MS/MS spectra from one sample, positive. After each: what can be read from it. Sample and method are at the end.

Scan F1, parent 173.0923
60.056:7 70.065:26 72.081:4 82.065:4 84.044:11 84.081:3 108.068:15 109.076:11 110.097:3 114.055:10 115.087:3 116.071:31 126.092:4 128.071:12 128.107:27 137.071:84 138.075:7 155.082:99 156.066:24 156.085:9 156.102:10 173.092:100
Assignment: Ion C7H13N2O3+, likely [M+H]+ of C7H12N2O3; structure open. Estimated probability 0.76. RT 0.3 min.
Possible structures for C7H12N2O3 [M+H]+ (probability): 4-(1H-imidazol-5-yl)butane-1,2,3-triol, OCC(O)C(O)Cc1cnc[nH]1 38%; none of these 62%
Assigned peaks: 173.092 precursor; 156.066 C7H10NO3+ (NH3 lost); 155.082 C7H11N2O2+ (H2O lost); 137.071 C7H9N2O+ (2 H2O lost); 128.071 C6H10NO2+ (CH3NO lost); 116.071 C5H10NO2+ (C2H3NO lost); 114.055 C5H8NO2+ (C2H5NO lost); 109.076 C6H9N2+ (CH2O2 + H2O lost); 108.068 C6H8N2+•; 84.044 C4H6NO+ (C3H7NO2 lost); 72.081 C4H10N+; 70.065 C4H8N+

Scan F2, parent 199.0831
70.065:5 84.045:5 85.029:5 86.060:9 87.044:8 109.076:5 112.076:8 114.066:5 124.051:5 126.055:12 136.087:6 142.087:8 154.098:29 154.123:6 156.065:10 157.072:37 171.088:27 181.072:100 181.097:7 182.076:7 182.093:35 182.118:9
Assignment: Ion C7H11N4O3+, likely [M+H]+ of C7H10N4O3; structure open. Estimated probability 0.98. RT 0.3 min.
Possible structures for C7H10N4O3 [M+H]+ (probability): 5-Acetylamino-6-amino-3-methyluracil, CC(=O)Nc1c(N)[nH]c(=O)n(C)c1=O 35%; 6-Amino-5-formamido-1,3-dimethyluracil, Cn1c(N)c(NC=O)c(=O)n(C)c1=O 5%; none of these 60%
Assigned peaks: 181.072 C7H9N4O2+ (H2O lost); 171.088 C6H11N4O2+ (CO lost); 157.072 C5H9N4O2+ (C2H2O lost); 126.055 C6H8NO2+ (CH3N3O lost); 124.051 C5H6N3O+ (C2H5NO2 lost); 114.066 C4H8N3O+ (C3H3NO2 lost); 112.076 C6H10NO+ (CHN3O2 lost); 109.076 C6H9N2+ (CH2N2O3 lost); 87.044 C4H7O2+; 86.060 C4H8NO+; 85.029 C4H5O2+; 84.045 C4H6NO+; 70.065 C4H8N+

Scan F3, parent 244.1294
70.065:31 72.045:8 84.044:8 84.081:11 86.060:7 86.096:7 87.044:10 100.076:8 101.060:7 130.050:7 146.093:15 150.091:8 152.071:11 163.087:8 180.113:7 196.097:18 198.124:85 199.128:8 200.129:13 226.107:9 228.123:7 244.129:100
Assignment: Ion C10H18N3O4+, likely [M+H]+ of C10H17N3O4; structure open. Likely class: Carboxylic acids and derivatives. Estimated probability 0.78. RT 0.4 min.
Assigned peaks: 244.129 precursor; 198.124 C9H16N3O2+ (CH2O2 lost); 180.113 C9H14N3O+ (CH2O2 + H2O lost); 163.087 C9H11N2O+ (CH7NO3 lost); 152.071 C8H10NO2+ (C2H8N2O2 lost); 150.091 C9H12NO+ (CH6N2O3 lost); 146.093 C5H12N3O2+ (C5H6O2 lost); 130.050 C5H8NO3+; 101.060 C5H9O2+; 100.076 C5H10NO+; 87.044 C4H7O2+; 86.096 C5H12N+; 86.060 C4H8NO+; 84.081 C5H10N+; 84.044 C4H6NO+; 72.045 C3H6NO+; 70.065 C4H8N+

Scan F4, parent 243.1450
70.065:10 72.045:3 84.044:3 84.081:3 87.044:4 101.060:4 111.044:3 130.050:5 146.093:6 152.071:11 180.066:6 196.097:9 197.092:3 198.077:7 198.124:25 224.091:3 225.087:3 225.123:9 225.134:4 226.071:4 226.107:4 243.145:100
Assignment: Ion C10H19N4O3+, likely [M+H]+ of C10H18N4O3; structure open. Estimated probability 0.78. RT 0.4 min.
Assigned peaks: 243.145 precursor; 225.134 C10H17N4O2+ (H2O lost); 198.124 C9H16N3O2+ (CH3NO lost); 197.092 C9H13N2O3+ (CH6N2 lost); 152.071 C8H10NO2+ (C2H9N3O lost); 146.093 C5H12N3O2+ (C5H7NO lost); 130.050 C5H8NO3+; 111.044 C6H7O2+; 101.060 C5H9O2+; 87.044 C4H7O2+; 84.081 C5H10N+; 84.044 C4H6NO+; 72.045 C3H6NO+; 70.065 C4H8N+

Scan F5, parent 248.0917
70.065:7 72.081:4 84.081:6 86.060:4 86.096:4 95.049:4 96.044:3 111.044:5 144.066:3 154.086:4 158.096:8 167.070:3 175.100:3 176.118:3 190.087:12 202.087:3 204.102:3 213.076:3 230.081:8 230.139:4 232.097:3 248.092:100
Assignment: The ion is C13H14NO4+. Estimated probability 0.98. RT 0.4 min.
Assigned peaks: 248.092 precursor; 230.081 C13H12NO3+ (H2O lost); 204.102 C12H14NO2+ (CO2 lost); 202.087 C12H12NO2+ (CH2O2 lost); 190.087 C11H12NO2+ (C2H2O2 lost); 175.100 C11H13NO+•; 167.070 C9H11O3+ (C4H3NO lost); 158.096 C11H12N+ (C2H2O4 lost); 144.066 C6H10NO3+; 111.044 C6H7O2+; 96.044 C5H6NO+; 95.049 C6H7O+; 86.060 C4H8NO+; 84.081 C5H10N+; 70.065 C4H8N+

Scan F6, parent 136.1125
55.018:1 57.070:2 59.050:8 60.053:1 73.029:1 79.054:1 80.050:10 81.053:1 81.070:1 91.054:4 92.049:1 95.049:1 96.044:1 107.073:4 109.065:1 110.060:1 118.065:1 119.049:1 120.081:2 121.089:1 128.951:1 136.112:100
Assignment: The ion is C9H14N+. Estimated probability 0.98. RT 0.5 min.
Assigned peaks: 136.112 precursor; 121.089 C8H11N+•; 120.081 C8H10N+ (CH4 lost); 107.073 C7H9N+•; 92.049 C6H6N+ (C3H8 lost); 91.054 C7H7+ (C2H7N lost); 81.070 C6H9+ (C3H5N lost); 80.050 C5H6N+ (C4H8 lost); 79.054 C6H7+ (C3H7N lost); 57.070 C4H9+ (C5H5N lost)

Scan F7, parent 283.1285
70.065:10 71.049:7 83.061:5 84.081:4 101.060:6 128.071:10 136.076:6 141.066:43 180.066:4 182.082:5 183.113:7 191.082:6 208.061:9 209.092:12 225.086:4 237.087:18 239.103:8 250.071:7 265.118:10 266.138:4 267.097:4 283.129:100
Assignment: Ion C13H19N2O5+, likely [M+H]+ of C13H18N2O5; structure open. Estimated probability 0.81. RT 0.6 min.
Assigned peaks: 283.129 precursor; 267.097 C12H15N2O5+ (CH4 lost); 265.118 C13H17N2O4+ (H2O lost); 239.103 C11H15N2O4+ (C2H4O lost); 237.087 C11H13N2O4+ (C2H6O lost); 225.086 C10H13N2O4+ (C3H6O lost); 209.092 C10H13N2O3+ (C3H6O2 lost); 208.061 C10H10NO4+ (C3H9NO lost); 191.082 C10H11N2O2+ (C3H8O3 lost); 183.113 C9H15N2O2+; 182.082 C9H12NO3+; 180.066 C9H10NO3+; 141.066 C6H9N2O2+; 136.076 C8H10NO+; 128.071 C6H10NO2+; 101.060 C5H9O2+; 84.081 C5H10N+; 83.061 C4H7N2+; 71.049 C4H7O+; 70.065 C4H8N+

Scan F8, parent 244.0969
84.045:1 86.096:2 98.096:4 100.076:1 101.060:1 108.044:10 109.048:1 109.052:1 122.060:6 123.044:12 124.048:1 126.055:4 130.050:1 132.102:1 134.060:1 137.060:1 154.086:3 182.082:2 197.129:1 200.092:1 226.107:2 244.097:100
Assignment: Ion C14H14NO3+, likely [M+H]+ of C14H13NO3; structure open. Estimated probability 0.85. RT 0.7 min.
Assigned peaks: 244.097 precursor; 137.060 C8H9O2+; 134.060 C8H8NO+; 130.050 C5H8NO3+; 126.055 C6H8NO2+; 123.044 C7H7O2+; 122.060 C7H8NO+; 108.044 C6H6NO+; 101.060 C5H9O2+; 84.045 C4H6NO+

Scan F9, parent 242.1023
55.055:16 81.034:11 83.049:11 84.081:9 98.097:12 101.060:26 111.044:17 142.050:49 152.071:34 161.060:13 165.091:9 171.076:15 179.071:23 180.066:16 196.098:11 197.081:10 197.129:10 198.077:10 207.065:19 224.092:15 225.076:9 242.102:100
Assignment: The ion is C11H16NO5+. Estimated probability 1.00. RT 0.8 min.
Assigned peaks: 242.102 precursor; 225.076 C11H13O5+ (NH3 lost); 224.092 C11H14NO4+ (H2O lost); 207.065 C11H11O4+ (H2O + NH3 lost); 198.077 C9H12NO4+ (C2H4O lost); 197.081 C10H13O4+ (CH3NO lost); 196.098 C10H14NO3+ (CH2O2 lost); 180.066 C9H10NO3+ (C2H6O2 lost); 179.071 C10H11O3+ (CH5NO2 lost); 165.091 C10H13O2+ (CH3NO3 lost); 161.060 C10H9O2+ (CH7NO3 lost); 152.071 C8H10NO2+ (C3H6O3 lost); 142.050 C6H8NO3+; 111.044 C6H7O2+; 101.060 C5H9O2+; 98.097 C6H12N+; 84.081 C5H10N+; 83.049 C5H7O+; 81.034 C5H5O+; 55.055 C4H7+

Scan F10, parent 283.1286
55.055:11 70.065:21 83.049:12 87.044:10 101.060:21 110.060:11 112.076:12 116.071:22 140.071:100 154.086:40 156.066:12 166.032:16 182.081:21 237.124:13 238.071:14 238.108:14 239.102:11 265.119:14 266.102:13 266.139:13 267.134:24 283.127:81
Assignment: No confident match or formula. RT 0.8 min.

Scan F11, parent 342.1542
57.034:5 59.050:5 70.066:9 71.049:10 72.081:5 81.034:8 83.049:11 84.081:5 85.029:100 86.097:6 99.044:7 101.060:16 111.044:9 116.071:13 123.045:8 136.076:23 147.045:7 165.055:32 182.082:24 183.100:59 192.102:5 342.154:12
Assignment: Ion C16H24NO7+, likely [M+H]+ of C16H23NO7; structure open. Estimated probability 0.93. RT 0.9 min.
Assigned peaks: 342.154 precursor; 192.102 C11H14NO2+; 182.082 C9H12NO3+; 165.055 C9H9O3+; 147.045 C9H7O2+; 136.076 C8H10NO+; 123.045 C7H7O2+; 116.071 C5H10NO2+; 111.044 C6H7O2+; 101.060 C5H9O2+; 99.044 C5H7O2+; 86.097 C5H12N+; 85.029 C4H5O2+; 84.081 C5H10N+; 83.049 C5H7O+; 81.034 C5H5O+; 72.081 C4H10N+; 71.049 C4H7O+; 70.066 C4H8N+; 59.050 C3H7O+; 57.034 C3H5O+

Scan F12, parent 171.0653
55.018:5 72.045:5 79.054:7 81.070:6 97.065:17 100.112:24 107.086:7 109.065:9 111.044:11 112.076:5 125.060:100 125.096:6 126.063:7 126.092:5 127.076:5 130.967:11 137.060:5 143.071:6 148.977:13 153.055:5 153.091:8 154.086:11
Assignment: Ion C8H11O4+, likely [M+H]+ of C8H10O4; structure open. Estimated probability 0.93. RT 1.2 min.
Assigned peaks: 153.055 C8H9O3+ (H2O lost); 143.071 C7H11O3+ (CO lost); 127.076 C7H11O2+ (CO2 lost); 125.060 C7H9O2+ (CH2O2 lost); 111.044 C6H7O2+ (C2H4O2 lost); 109.065 C7H9O+ (CH2O3 lost); 97.065 C6H9O+ (C2H2O3 lost); 81.070 C6H9+ (C2H2O4 lost); 79.054 C6H7+ (C2H4O4 lost); 55.018 C3H3O+

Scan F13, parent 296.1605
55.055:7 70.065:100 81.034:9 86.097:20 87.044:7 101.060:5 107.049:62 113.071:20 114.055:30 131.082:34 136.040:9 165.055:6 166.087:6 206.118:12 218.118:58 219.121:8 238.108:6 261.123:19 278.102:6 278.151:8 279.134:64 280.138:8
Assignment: The ion is C14H22N3O4+. Estimated probability 0.98. RT 1.3 min.
Assigned peaks: 279.134 C14H19N2O4+ (NH3 lost); 278.151 C14H20N3O3+ (H2O lost); 261.123 C14H17N2O3+ (H2O + NH3 lost); 238.108 C12H16NO4+ (C2H6N2 lost); 218.118 C13H16NO2+ (CH6N2O2 lost); 206.118 C12H16NO2+ (C2H6N2O2 lost); 166.087 C9H12NO2+; 165.055 C9H9O3+; 136.040 C7H6NO2+; 131.082 C5H11N2O2+; 114.055 C5H8NO2+; 113.071 C5H9N2O+; 107.049 C7H7O+; 101.060 C5H9O2+; 87.044 C4H7O2+; 86.097 C5H12N+; 81.034 C5H5O+; 70.065 C4H8N+; 55.055 C4H7+

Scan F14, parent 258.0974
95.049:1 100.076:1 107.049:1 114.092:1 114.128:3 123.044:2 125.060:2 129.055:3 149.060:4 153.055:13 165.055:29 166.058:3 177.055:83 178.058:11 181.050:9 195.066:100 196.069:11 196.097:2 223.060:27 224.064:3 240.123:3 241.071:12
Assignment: Ion C11H16NO6+, likely [M+NH4]+ of C11H12O6; structure open. Estimated probability 0.96. RT 1.3 min.
Assigned peaks: 241.071 C11H13O6+ (NH3 lost); 223.060 C11H11O5+ (H2O + NH3 lost); 195.066 C10H11O4+ (CH5NO2 lost); 181.050 C9H9O4+ (C2H7NO2 lost); 177.055 C10H9O3+ (CH7NO3 lost); 165.055 C9H9O3+ (C2H7NO3 lost); 153.055 C8H9O3+

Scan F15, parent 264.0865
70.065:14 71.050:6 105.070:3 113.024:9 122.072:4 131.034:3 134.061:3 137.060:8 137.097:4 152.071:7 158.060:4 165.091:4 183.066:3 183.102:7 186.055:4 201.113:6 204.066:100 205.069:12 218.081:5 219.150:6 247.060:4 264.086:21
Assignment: Ion C13H14NO5+, likely [M+H]+ of C13H13NO5; structure open. Estimated probability 0.76. RT 1.4 min.
Assigned peaks: 264.086 precursor; 218.081 C12H12NO3+ (CH2O2 lost); 204.066 C11H10NO3+ (C2H4O2 lost); 152.071 C8H10NO2+; 137.060 C8H9O2+; 113.024 C5H5O3+; 71.050 C4H7O+; 70.065 C4H8N+

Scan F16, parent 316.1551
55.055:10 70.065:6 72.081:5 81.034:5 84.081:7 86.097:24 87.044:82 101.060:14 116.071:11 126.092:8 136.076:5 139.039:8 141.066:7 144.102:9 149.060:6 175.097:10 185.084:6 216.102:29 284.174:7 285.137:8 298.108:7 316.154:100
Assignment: The ion is C18H22NO4+. Estimated probability 0.91. RT 1.5 min.
Assigned peaks: 316.154 precursor; 216.102 C13H14NO2+; 175.097 C8H15O4+; 149.060 C9H9O2+; 144.102 C7H14NO2+; 139.039 C7H7O3+; 136.076 C8H10NO+; 126.092 C7H12NO+; 116.071 C5H10NO2+; 101.060 C5H9O2+; 87.044 C4H7O2+; 86.097 C5H12N+; 84.081 C5H10N+; 81.034 C5H5O+; 72.081 C4H10N+; 70.065 C4H8N+; 55.055 C4H7+

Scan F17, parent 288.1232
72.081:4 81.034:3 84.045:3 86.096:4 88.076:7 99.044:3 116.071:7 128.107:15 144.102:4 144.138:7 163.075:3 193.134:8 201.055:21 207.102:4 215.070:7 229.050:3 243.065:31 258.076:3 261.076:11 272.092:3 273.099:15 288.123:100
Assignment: The ion is C16H18NO4+. Estimated probability 0.98. RT 1.7 min.
Assigned peaks: 288.123 precursor; 273.099 C15H15NO4+•; 272.092 C15H14NO4+ (CH4 lost); 258.076 C14H12NO4+ (C2H6 lost); 243.065 C14H11O4+ (C2H7N lost); 229.050 C13H9O4+ (C3H9N lost); 215.070 C13H11O3+ (C3H7NO lost); 207.102 C12H15O3+ (C4H3NO lost); 201.055 C12H9O3+ (C4H9NO lost); 163.075 C10H11O2+; 116.071 C5H10NO2+; 99.044 C5H7O2+; 88.076 C4H10NO+; 86.096 C5H12N+; 84.045 C4H6NO+; 81.034 C5H5O+; 72.081 C4H10N+

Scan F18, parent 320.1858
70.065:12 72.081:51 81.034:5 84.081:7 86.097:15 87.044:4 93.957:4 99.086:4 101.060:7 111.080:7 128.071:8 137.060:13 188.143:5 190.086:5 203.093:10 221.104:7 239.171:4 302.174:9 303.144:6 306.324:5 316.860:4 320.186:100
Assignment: Ion C18H26NO4+, likely [M+H]+ of C18H25NO4; structure open. Estimated probability 0.85. RT 1.7 min.
Possible structures for C18H27NO5 [M+H-H2O]+ (probability): Propanidid, CCCOC(=O)Cc1ccc(OCC(=O)N(CC)CC)c(OC)c1 17%; none of these 83%
Assigned peaks: 320.186 precursor; 302.174 C18H24NO3+ (H2O lost); 190.086 C11H12NO2+; 188.143 C13H18N+; 137.060 C8H9O2+; 128.071 C6H10NO2+; 111.080 C7H11O+; 101.060 C5H9O2+; 87.044 C4H7O2+; 86.097 C5H12N+; 84.081 C5H10N+; 81.034 C5H5O+; 72.081 C4H10N+; 70.065 C4H8N+

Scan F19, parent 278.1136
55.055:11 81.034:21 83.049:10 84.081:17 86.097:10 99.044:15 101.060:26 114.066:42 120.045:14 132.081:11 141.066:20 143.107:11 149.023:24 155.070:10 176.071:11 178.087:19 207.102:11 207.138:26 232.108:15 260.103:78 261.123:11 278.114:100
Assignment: The ion is C13H16N3O4+. Estimated probability 0.97. RT 1.7 min.
Assigned peaks: 278.114 precursor; 260.103 C13H14N3O3+ (H2O lost); 232.108 C12H14N3O2+ (CH2O2 lost); 207.102 C12H15O3+ (CHN3O lost); 178.087 C10H12NO2+; 176.071 C10H10NO2+; 155.070 C8H11O3+; 149.023 C8H5O3+; 141.066 C6H9N2O2+; 132.081 C9H10N+; 120.045 C7H6NO+; 114.066 C4H8N3O+; 101.060 C5H9O2+; 99.044 C5H7O2+; 86.097 C5H12N+; 84.081 C5H10N+; 83.049 C5H7O+; 81.034 C5H5O+; 55.055 C4H7+

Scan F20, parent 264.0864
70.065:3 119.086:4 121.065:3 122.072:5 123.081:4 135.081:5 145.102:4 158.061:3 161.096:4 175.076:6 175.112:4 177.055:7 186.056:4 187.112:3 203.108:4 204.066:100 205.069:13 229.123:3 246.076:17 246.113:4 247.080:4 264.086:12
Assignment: Best ion formula, uncertain: C13H14NO5+. Estimated probability 0.71. RT 1.8 min.
Assigned peaks: 264.086 precursor; 246.076 C13H12NO4+ (H2O lost); 204.066 C11H10NO3+ (C2H4O2 lost); 177.055 C10H9O3+ (C3H5NO2 lost); 175.076 C11H11O2+ (C2H3NO3 lost); 145.102 C11H13+; 135.081 C9H11O+; 123.081 C8H11O+

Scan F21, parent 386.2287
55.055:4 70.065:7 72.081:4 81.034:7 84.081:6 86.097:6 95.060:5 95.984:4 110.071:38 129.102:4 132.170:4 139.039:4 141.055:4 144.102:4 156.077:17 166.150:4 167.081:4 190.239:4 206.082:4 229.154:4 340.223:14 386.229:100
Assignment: Best ion formula, uncertain: C18H32N3O6+. Estimated probability 0.72. RT 1.9 min.
Assigned peaks: 386.229 precursor; 340.223 C17H30N3O4+ (CH2O2 lost); 229.154 C11H21N2O3+; 206.082 C11H12NO3+; 167.081 C8H11N2O2+; 156.077 C6H10N3O2+; 144.102 C7H14NO2+; 141.055 C7H9O3+; 139.039 C7H7O3+; 129.102 C6H13N2O+; 110.071 C5H8N3+; 95.060 C5H7N2+; 86.097 C5H12N+; 84.081 C5H10N+; 81.034 C5H5O+; 72.081 C4H10N+; 70.065 C4H8N+; 55.055 C4H7+

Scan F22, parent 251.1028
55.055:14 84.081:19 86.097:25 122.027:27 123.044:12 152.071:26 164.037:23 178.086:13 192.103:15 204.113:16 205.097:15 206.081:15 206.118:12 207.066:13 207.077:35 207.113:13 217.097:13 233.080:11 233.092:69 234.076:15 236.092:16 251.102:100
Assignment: The ion is C12H15N2O4+. Estimated probability 0.98. RT 1.9 min.
Possible structures for C12H14N2O4 [M+H]+ (probability): CC1NC(=O)C(Cc2ccc(O)c(O)c2)NC1=O (in silico) 5%; Cyclo-(D-seryl-tyrosyl), O=C1NC(Cc2ccc(O)cc2)C(=O)NC1CO 5%; none of these 90%
Assigned peaks: 251.102 precursor; 234.076 C12H12NO4+ (NH3 lost); 233.092 C12H13N2O3+ (H2O lost); 207.113 C11H15N2O2+ (CO2 lost); 207.077 C10H11N2O3+ (C2H4O lost); 207.066 C11H11O4+ (CH4N2 lost); 206.081 C11H12NO3+ (CH3NO lost); 205.097 C11H13N2O2+ (CH2O2 lost); 192.103 C11H14NO2+ (CHNO2 lost); 178.086 C10H12NO2+ (C2H3NO2 lost); 152.071 C8H10NO2+ (C4H5NO2 lost); 123.044 C7H7O2+; 84.081 C5H10N+; 55.055 C4H7+

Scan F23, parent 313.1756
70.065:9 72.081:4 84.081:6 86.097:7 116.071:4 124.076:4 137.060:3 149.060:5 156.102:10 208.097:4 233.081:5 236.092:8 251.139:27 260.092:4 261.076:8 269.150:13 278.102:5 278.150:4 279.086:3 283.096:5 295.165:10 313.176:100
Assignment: Best ion formula, uncertain: C15H25N2O5+. Estimated probability 0.59. RT 2.1 min.
Assigned peaks: 313.176 precursor; 295.165 C15H23N2O4+ (H2O lost); 269.150 C13H21N2O4+ (C2H4O lost); 251.139 C13H19N2O3+ (C2H6O2 lost); 236.092 C12H14NO4+ (C3H11NO lost); 208.097 C11H14NO3+; 156.102 C8H14NO2+; 149.060 C9H9O2+; 137.060 C8H9O2+; 124.076 C7H10NO+; 116.071 C5H10NO2+; 86.097 C5H12N+; 84.081 C5H10N+; 72.081 C4H10N+; 70.065 C4H8N+

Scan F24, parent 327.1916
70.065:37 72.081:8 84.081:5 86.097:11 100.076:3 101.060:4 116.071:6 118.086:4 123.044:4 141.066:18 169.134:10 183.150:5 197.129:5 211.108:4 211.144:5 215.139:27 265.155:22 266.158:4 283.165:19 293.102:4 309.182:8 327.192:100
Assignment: Ion C16H27N2O5+, likely [M+H]+ of C16H26N2O5; structure open. Estimated probability 0.78. RT 2.3 min.
Assigned peaks: 327.192 precursor; 309.182 C16H25N2O4+ (H2O lost); 283.165 C14H23N2O4+ (C2H4O lost); 265.155 C14H21N2O3+ (C2H6O2 lost); 215.139 C10H19N2O3+; 211.144 C11H19N2O2+; 211.108 C10H15N2O3+; 197.129 C10H17N2O2+; 183.150 C10H19N2O+; 169.134 C9H17N2O+; 141.066 C6H9N2O2+; 123.044 C7H7O2+; 118.086 C5H12NO2+; 116.071 C5H10NO2+; 101.060 C5H9O2+; 100.076 C5H10NO+; 86.097 C5H12N+; 84.081 C5H10N+; 72.081 C4H10N+; 70.065 C4H8N+

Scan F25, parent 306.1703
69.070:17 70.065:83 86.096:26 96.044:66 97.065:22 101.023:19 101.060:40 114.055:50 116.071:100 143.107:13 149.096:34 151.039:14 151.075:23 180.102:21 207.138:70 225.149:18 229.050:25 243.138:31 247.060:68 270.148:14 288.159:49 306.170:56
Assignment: The ion is C17H24NO4+. Estimated probability 0.96. RT 2.4 min.
Assigned peaks: 306.170 precursor; 288.159 C17H22NO3+ (H2O lost); 270.148 C17H20NO2+ (2 H2O lost); 243.138 C16H19O2+ (CH5NO2 lost); 225.149 C13H21O3+ (C4H3NO lost); 207.138 C13H19O2+ (C4H5NO2 lost); 180.102 C10H14NO2+; 151.075 C9H11O2+; 151.039 C8H7O3+; 149.096 C10H13O+; 143.107 C8H15O2+; 116.071 C5H10NO2+; 114.055 C5H8NO2+; 101.060 C5H9O2+; 101.023 C4H5O3+; 97.065 C6H9O+; 96.044 C5H6NO+; 86.096 C5H12N+; 70.065 C4H8N+; 69.070 C5H9+
